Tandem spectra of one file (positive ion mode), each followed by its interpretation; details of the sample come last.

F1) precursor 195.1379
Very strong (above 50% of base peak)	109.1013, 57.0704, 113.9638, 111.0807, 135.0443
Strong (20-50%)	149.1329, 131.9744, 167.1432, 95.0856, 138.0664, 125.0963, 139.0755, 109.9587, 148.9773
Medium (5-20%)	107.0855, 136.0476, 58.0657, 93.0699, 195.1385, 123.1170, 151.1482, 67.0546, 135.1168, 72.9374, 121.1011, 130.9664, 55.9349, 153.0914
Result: Composition C12H19O2+; not identified further. Confidence 0.99. Observed at 4.8 min.
Peak assignments: 57.0704 = C4H9+; 67.0546 = C5H7+; 93.0699 = C7H9+; 95.0856 = C7H11+; 107.0855 = C8H11+ (C4H8O2 lost); 109.1013 = C8H13+ (C4H6O2 lost); 111.0807 = C7H11O+ (C5H8O lost); 121.1011 = C9H13+ (C3H6O2 lost); 123.1170 = C9H15+ (C3H4O2 lost); 125.0963 = C8H13O+ (C4H6O lost); 135.1168 = C10H15+ (C2H4O2 lost); 139.0755 = C8H11O2+ (C4H8 lost); 149.1329 = C11H17+ (CH2O2 lost); 151.1482 = C11H19+ (CO2 lost); 153.0914 = C9H13O2+ (C3H6 lost); 167.1432 = C11H19O+ (CO lost); 195.1385 = C12H19O2+ precursor

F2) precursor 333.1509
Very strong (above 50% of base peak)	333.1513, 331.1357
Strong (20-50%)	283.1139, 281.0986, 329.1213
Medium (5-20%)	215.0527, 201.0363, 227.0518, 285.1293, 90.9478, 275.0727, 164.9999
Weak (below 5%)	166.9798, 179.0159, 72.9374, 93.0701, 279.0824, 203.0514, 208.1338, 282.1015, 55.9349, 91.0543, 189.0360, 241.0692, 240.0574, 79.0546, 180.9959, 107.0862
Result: Unknown. Observed at 4.8 min.

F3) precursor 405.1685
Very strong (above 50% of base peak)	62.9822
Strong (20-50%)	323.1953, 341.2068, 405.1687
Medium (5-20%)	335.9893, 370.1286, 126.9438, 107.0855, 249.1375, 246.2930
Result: Not annotated. Observed at 4.8 min.

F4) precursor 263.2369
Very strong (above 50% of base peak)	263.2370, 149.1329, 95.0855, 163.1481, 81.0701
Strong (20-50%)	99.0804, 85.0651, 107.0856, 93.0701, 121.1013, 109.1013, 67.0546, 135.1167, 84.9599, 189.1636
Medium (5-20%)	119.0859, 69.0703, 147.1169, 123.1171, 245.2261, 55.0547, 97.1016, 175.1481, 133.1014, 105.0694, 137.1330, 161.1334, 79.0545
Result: Composition C18H31O+; not identified further. Confidence 1.00. Observed at 4.9 min.
Peak assignments: 55.0547 = C4H7+; 67.0546 = C5H7+; 69.0703 = C5H9+; 79.0545 = C6H7+; 81.0701 = C6H9+; 85.0651 = C5H9O+; 93.0701 = C7H9+; 95.0855 = C7H11+; 97.1016 = C7H13+; 99.0804 = C6H11O+; 105.0694 = C8H9+; 107.0856 = C8H11+; 109.1013 = C8H13+; 119.0859 = C9H11+; 121.1013 = C9H13+; 123.1171 = C9H15+; 133.1014 = C10H13+; 135.1167 = C10H15+; 137.1330 = C10H17+; 147.1169 = C11H15+; 149.1329 = C11H17+; 161.1334 = C12H17+; 163.1481 = C12H19+; 175.1481 = C13H19+ (C5H12O lost); 189.1636 = C14H21+ (C4H10O lost); 245.2261 = C18H29+ (H2O lost); 263.2370 = C18H31O+ precursor

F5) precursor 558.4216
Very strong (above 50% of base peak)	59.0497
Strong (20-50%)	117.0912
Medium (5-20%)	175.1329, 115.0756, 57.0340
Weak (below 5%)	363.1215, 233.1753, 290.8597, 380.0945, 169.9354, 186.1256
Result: PPG (9), CC(O)COC(C)COC(C)COC(C)COC(C)COC(C)COC(C)COC(C)COC(C)CO; C27H56O10, [M+NH4]+. No standard was run. Class: Organooxygen compounds. Confidence 0.97. Observed at 4.9 min.
Peak assignments: 57.0340 = C3H5O+; 59.0497 = C3H7O+; 115.0756 = C6H11O2+; 117.0912 = C6H13O2+; 175.1329 = C9H19O3+
Ranked candidates for C27H56O10 [M+NH4]+: 0.97 PPG (9), CC(O)COC(C)COC(C)COC(C)COC(C)COC(C)COC(C)COC(C)COC(C)CO; 0.03 not listed

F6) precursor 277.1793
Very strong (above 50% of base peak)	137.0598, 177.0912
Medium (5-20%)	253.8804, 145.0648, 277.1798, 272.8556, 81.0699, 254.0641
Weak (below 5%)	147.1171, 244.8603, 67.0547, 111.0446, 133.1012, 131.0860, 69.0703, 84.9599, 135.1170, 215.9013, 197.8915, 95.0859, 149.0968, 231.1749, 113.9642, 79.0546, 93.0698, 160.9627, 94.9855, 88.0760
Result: Composition C17H25O3+; not identified further. Class: Phenols. Confidence 1.00. Observed at 5.0 min.
Peak assignments: 67.0547 = C5H7+; 81.0699 = C6H9+; 111.0446 = C6H7O2+; 133.1012 = C10H13+; 137.0598 = C8H9O2+; 145.0648 = C10H9O+; 147.1171 = C11H15+; 177.0912 = C11H13O2+; 277.1798 = C17H25O3+ precursor

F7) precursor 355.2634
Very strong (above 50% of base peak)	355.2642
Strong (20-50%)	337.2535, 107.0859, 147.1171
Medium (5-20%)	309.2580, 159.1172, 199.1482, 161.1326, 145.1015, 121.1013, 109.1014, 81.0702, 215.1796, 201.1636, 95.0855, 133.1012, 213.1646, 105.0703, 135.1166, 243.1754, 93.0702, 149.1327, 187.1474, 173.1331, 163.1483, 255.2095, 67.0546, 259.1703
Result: Composition C24H35O2+; not identified further. Class: Steroids and steroid derivatives. Confidence 1.00. Observed at 5.0 min.
Peak assignments: 67.0546 = C5H7+; 81.0702 = C6H9+; 93.0702 = C7H9+; 95.0855 = C7H11+; 105.0703 = C8H9+; 107.0859 = C8H11+; 109.1014 = C8H13+; 121.1013 = C9H13+; 133.1012 = C10H13+; 135.1166 = C10H15+; 145.1015 = C11H13+; 147.1171 = C11H15+; 149.1327 = C11H17+; 159.1172 = C12H15+; 161.1326 = C12H17+; 163.1483 = C12H19+; 173.1331 = C13H17+; 187.1474 = C14H19+; 199.1482 = C15H19+; 201.1636 = C15H21+; 213.1646 = C16H21+; 215.1796 = C16H23+; 243.1754 = C17H23O+; 255.2095 = C19H27+; 259.1703 = C17H23O2+ (C7H12 lost); 309.2580 = C23H33+ (CH2O2 lost); 337.2535 = C24H33O+ (H2O lost); 355.2642 = C24H35O2+ precursor

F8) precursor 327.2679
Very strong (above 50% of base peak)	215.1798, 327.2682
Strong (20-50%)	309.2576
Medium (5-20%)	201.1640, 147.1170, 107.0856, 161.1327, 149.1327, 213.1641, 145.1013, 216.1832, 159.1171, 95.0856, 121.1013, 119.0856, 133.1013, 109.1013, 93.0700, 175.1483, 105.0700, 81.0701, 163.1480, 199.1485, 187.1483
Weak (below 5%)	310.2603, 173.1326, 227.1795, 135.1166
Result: Composition C23H35O+; not identified further. Class: Steroids and steroid derivatives. Confidence 1.00. Observed at 5.1 min.
Peak assignments: 81.0701 = C6H9+; 93.0700 = C7H9+; 95.0856 = C7H11+; 105.0700 = C8H9+; 107.0856 = C8H11+; 109.1013 = C8H13+; 119.0856 = C9H11+; 121.1013 = C9H13+; 133.1013 = C10H13+; 145.1013 = C11H13+; 147.1170 = C11H15+; 149.1327 = C11H17+; 159.1171 = C12H15+; 161.1327 = C12H17+; 163.1480 = C12H19+; 173.1326 = C13H17+; 175.1483 = C13H19+; 187.1483 = C14H19+; 199.1485 = C15H19+; 201.1640 = C15H21+; 213.1641 = C16H21+; 215.1798 = C16H23+; 227.1795 = C17H23+; 309.2576 = C23H33+ (H2O lost); 327.2682 = C23H35O+ precursor
Ranked candidates for C23H34O [M+H]+: 0.07 C=C1C=CCC23CCC4C(CCC5CC(O)CCC54C)C2CCC13; 0.06 C#CC(C)C1CCC2C3CC=C4CC(O)CCC4(C)C3CCC12C; 0.03 CC1CC(O)CC2CCC3=C4CCC5CCCCC5C4=CCC3C12; 0.84 not listed

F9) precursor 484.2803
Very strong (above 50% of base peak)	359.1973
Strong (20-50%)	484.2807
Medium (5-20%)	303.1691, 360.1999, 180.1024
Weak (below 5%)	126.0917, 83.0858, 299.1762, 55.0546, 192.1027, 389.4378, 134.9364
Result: Not annotated. Observed at 5.1 min.

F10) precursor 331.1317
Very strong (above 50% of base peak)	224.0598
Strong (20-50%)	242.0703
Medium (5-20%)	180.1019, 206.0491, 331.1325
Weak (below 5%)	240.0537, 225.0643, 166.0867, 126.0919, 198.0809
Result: Not annotated. Observed at 5.1 min.

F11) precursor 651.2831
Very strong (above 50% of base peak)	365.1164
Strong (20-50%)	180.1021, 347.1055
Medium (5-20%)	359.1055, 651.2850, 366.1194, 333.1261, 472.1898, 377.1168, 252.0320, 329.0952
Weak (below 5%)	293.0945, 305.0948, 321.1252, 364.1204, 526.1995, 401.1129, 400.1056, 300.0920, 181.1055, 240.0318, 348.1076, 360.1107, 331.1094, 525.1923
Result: No confident match or formula. Observed at 5.2 min.

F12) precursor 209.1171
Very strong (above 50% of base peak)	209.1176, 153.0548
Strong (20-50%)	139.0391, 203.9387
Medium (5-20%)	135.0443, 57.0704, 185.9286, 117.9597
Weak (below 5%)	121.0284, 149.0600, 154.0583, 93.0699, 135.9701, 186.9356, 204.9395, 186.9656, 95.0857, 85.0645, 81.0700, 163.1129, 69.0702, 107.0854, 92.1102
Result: Composition C12H17O3+; not identified further. Confidence 1.00. Observed at 5.2 min.
Peak assignments: 57.0704 = C4H9+; 121.0284 = C7H5O2+ (C5H12O lost); 135.0443 = C8H7O2+ (C4H10O lost); 139.0391 = C7H7O3+ (C5H10 lost); 149.0600 = C9H9O2+ (C3H8O lost); 153.0548 = C8H9O3+ (C4H8 lost); 209.1176 = C12H17O3+ precursor

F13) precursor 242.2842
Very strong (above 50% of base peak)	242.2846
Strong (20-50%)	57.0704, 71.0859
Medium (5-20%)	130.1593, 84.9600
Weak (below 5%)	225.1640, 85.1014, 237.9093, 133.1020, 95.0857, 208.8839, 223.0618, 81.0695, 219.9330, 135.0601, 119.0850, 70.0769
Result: Composition C16H36N+; not identified further. Class: Organonitrogen compounds. Confidence 1.00. Observed at 5.3 min.
Peak assignments: 57.0704 = C4H9+; 71.0859 = C5H11+; 85.1014 = C6H13+; 130.1593 = C8H20N+; 242.2846 = C16H36N+ precursor

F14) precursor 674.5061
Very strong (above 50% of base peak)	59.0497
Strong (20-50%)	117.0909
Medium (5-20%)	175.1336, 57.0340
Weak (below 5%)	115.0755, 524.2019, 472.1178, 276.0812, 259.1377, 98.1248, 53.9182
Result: PPG (11), CC(O)COC(C)COC(C)COC(C)COC(C)COC(C)COC(C)COC(C)COC(C)COC(C)COC(C)CO; C33H68O12, [M+NH4]+. No standard was run. Class: Organooxygen compounds. Confidence 0.93. Observed at 5.6 min.
Peak assignments: 57.0340 = C3H5O+; 59.0497 = C3H7O+; 115.0755 = C6H11O2+; 117.0909 = C6H13O2+; 175.1336 = C9H19O3+
Ranked candidates for C33H68O12 [M+NH4]+: 0.93 PPG (11), CC(O)COC(C)COC(C)COC(C)COC(C)COC(C)COC(C)COC(C)COC(C)COC(C)COC(C)CO; 0.07 not listed

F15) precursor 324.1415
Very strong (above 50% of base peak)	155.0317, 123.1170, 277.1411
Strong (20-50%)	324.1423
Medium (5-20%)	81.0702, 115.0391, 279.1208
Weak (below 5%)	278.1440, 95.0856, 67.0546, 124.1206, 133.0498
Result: C14H23NNaO6+; most likely C14H23NO6 as [M+Na]+. No structure assigned. Class: Fatty Acyls. Confidence 0.97. Observed at 5.6 min.
Peak assignments: 81.0702 = C6H9+; 115.0391 = C5H7O3+; 123.1170 = C9H15+; 155.0317 = C5H8NaO4+; 279.1208 = C13H20NaO5+ (CH3NO lost); 324.1423 = C14H23NNaO6+ precursor

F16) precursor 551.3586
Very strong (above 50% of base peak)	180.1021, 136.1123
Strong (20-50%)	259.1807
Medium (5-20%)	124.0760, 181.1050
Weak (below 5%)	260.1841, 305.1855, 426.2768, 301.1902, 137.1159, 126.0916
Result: Unknown. Observed at 5.7 min.

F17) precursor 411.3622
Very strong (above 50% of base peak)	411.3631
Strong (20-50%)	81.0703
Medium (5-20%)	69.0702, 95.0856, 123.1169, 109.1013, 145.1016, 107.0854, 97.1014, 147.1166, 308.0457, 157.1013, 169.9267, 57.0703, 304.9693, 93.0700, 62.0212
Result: Composition C29H47O+; not identified further. Class: Steroids and steroid derivatives. Confidence 1.00. Observed at 5.7 min.
Peak assignments: 57.0703 = C4H9+; 69.0702 = C5H9+; 81.0703 = C6H9+; 93.0700 = C7H9+; 95.0856 = C7H11+; 97.1014 = C7H13+; 107.0854 = C8H11+; 109.1013 = C8H13+; 123.1169 = C9H15+; 145.1016 = C11H13+; 147.1166 = C11H15+; 157.1013 = C12H13+; 411.3631 = C29H47O+ precursor
Ranked candidates for C29H46O [M+H]+: 0.07 Stigmasta-3,5-dien-7-one, CCC(CCC(C)C1CCC2C3C(=O)C=C4C=CCCC4(C)C3CCC12C)C(C)C; 0.04 CCC(CCC(C)C1CCC2C3CC(=O)C4=CC=CCC4(C)C3CCC12C)C(C)C; 0.03 Stigmasta-4,6-dien-3-one, CCC(CCC(C)C1CCC2C3C=CC4=CC(=O)CCC4(C)C3CCC12C)C(C)C; 0.86 not listed

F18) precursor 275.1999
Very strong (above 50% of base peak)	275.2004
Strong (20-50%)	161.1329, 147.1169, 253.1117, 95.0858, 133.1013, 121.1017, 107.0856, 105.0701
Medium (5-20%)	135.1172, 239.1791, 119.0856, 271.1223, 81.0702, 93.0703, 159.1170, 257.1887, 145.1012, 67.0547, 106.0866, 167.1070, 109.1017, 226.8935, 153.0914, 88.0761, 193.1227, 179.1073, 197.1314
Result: Composition C18H27O2+; not identified further. Confidence 1.00. Observed at 5.7 min.
Peak assignments: 67.0547 = C5H7+; 81.0702 = C6H9+; 93.0703 = C7H9+; 95.0858 = C7H11+; 105.0701 = C8H9+; 107.0856 = C8H11+; 109.1017 = C8H13+; 119.0856 = C9H11+; 121.1017 = C9H13+; 133.1013 = C10H13+; 135.1172 = C10H15+; 145.1012 = C11H13+; 147.1169 = C11H15+; 153.0914 = C9H13O2+; 159.1170 = C12H15+; 161.1329 = C12H17+; 167.1070 = C10H15O2+; 179.1073 = C11H15O2+ (C7H12 lost); 193.1227 = C12H17O2+ (C6H10 lost); 239.1791 = C18H23+ (2 H2O lost); 257.1887 = C18H25O+ (H2O lost); 275.2004 = C18H27O2+ precursor

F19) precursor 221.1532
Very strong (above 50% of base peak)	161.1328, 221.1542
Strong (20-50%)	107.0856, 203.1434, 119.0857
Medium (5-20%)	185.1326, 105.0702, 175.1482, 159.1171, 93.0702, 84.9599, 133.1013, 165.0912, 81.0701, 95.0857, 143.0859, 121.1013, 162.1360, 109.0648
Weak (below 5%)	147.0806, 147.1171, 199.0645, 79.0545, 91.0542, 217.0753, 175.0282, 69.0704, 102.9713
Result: Composition C14H21O2+; not identified further. Confidence 1.00. Observed at 5.7 min.
Peak assignments: 79.0545 = C6H7+; 81.0701 = C6H9+; 91.0542 = C7H7+; 93.0702 = C7H9+; 95.0857 = C7H11+; 105.0702 = C8H9+; 107.0856 = C8H11+; 109.0648 = C7H9O+; 119.0857 = C9H11+; 121.1013 = C9H13+; 133.1013 = C10H13+ (C4H8O2 lost); 143.0859 = C11H11+ (C3H10O2 lost); 147.0806 = C10H11O+ (C4H10O lost); 147.1171 = C11H15+ (C3H6O2 lost); 159.1171 = C12H15+ (C2H6O2 lost); 161.1328 = C12H17+ (C2H4O2 lost); 165.0912 = C10H13O2+ (C4H8 lost); 175.1482 = C13H19+ (CH2O2 lost); 185.1326 = C14H17+ (2 H2O lost); 203.1434 = C14H19O+ (H2O lost); 221.1542 = C14H21O2+ precursor

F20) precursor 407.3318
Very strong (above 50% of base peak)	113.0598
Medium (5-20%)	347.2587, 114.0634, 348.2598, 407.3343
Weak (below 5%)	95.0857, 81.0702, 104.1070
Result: Unknown. Observed at 5.7 min.

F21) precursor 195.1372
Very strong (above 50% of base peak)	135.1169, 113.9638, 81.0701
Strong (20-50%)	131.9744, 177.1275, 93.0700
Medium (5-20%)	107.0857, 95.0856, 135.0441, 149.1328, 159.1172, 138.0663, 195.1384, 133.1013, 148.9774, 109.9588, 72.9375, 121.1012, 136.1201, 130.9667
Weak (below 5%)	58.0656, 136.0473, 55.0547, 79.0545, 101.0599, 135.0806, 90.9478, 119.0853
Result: C12H19O2+; most likely C12H18O2 as [M+H]+. No structure assigned. Class: Lactones. Confidence 0.96. Observed at 5.8 min.
Peak assignments: 55.0547 = C4H7+; 79.0545 = C6H7+; 81.0701 = C6H9+; 93.0700 = C7H9+; 95.0856 = C7H11+; 101.0599 = C5H9O2+ (C7H10 lost); 107.0857 = C8H11+ (C4H8O2 lost); 121.1012 = C9H13+ (C3H6O2 lost); 133.1013 = C10H13+ (C2H6O2 lost); 135.1169 = C10H15+ (C2H4O2 lost); 149.1328 = C11H17+ (CH2O2 lost); 159.1172 = C12H15+ (2 H2O lost); 177.1275 = C12H17O+ (H2O lost); 195.1384 = C12H19O2+ precursor

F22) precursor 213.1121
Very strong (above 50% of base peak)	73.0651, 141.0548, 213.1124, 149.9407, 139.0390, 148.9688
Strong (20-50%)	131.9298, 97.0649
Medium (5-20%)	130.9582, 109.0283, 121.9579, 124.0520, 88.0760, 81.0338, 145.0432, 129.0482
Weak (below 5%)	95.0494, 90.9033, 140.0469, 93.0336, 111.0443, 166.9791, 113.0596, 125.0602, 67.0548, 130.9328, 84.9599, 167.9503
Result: Composition C11H17O4+; not identified further. Confidence 0.93. Observed at 5.8 min.
Peak assignments: 73.0651 = C4H9O+; 81.0338 = C5H5O+; 93.0336 = C6H5O+; 95.0494 = C6H7O+; 97.0649 = C6H9O+; 109.0283 = C6H5O2+; 111.0443 = C6H7O2+; 113.0596 = C6H9O2+; 124.0520 = C7H8O2+•; 139.0390 = C7H7O3+ (C4H10O lost); 141.0548 = C7H9O3+ (C4H8O lost); 213.1124 = C11H17O4+ precursor

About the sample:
Organism: Homo sapiens
Acquired on: Q Exactive
Run details: material: feces; method: C18 RP-UHPLC Q Exactive positive
Study: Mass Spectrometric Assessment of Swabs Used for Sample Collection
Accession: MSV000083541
